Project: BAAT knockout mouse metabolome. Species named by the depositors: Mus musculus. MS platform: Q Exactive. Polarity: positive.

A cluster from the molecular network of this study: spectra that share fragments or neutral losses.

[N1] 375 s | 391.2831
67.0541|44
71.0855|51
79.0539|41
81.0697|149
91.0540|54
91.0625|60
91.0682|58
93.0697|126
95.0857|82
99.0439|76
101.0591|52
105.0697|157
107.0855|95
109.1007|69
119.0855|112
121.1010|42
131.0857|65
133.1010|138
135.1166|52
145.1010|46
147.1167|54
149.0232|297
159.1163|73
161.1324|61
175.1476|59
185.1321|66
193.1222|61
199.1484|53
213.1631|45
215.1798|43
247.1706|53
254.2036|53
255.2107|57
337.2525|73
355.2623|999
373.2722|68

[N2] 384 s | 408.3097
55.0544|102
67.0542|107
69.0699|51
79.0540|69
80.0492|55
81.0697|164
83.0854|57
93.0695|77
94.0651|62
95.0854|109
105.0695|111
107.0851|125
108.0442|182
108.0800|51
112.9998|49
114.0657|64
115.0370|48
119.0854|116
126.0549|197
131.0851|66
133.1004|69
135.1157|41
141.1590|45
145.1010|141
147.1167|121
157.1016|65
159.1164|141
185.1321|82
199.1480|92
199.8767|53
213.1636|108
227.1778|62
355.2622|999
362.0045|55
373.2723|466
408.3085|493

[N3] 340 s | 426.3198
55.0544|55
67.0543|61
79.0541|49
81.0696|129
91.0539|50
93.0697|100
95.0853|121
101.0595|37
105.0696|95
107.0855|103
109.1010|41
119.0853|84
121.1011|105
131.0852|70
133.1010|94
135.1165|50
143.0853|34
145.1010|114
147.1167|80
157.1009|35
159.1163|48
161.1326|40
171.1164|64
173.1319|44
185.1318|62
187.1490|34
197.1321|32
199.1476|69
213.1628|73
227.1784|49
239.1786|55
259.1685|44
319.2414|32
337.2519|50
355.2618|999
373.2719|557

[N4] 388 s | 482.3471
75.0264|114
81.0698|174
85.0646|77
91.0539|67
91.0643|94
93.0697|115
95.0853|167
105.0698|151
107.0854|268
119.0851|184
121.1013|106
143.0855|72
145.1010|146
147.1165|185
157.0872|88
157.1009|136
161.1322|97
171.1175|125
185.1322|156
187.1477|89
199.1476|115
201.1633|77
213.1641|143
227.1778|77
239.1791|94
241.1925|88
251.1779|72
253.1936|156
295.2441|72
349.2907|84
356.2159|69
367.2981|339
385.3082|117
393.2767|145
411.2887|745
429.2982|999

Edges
N3 - N1: 35.0366 (+H5NO)
N3 - N2: 18.0101 (+H2O)
N4 - N3: 56.0274 (+C3H4O)

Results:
N3: Fragment formulas: 373.2719 C24H37O3+, 355.2618 C24H35O2+, 81.0696 C6H9+. cholic acid, C24H40O5, [M+NH4]+, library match (level 2). SMILES CC(CCC(=O)O)C1CCC2C3C(O)CC4CC(O)CCC4(C)C3CC(O)C12C. Class: Steroids and steroid derivatives.
N1: Ion formula C24H39O4+; adduct and structure open. Class: Steroids and steroid derivatives.
N2: Ion formula C24H42NO4+; adduct and structure open. Class: Steroids and steroid derivatives.
N4: Likely formula C27H44O6 ([M+NH4]+, ion C27H48NO6+). Class: Steroids and steroid derivatives.
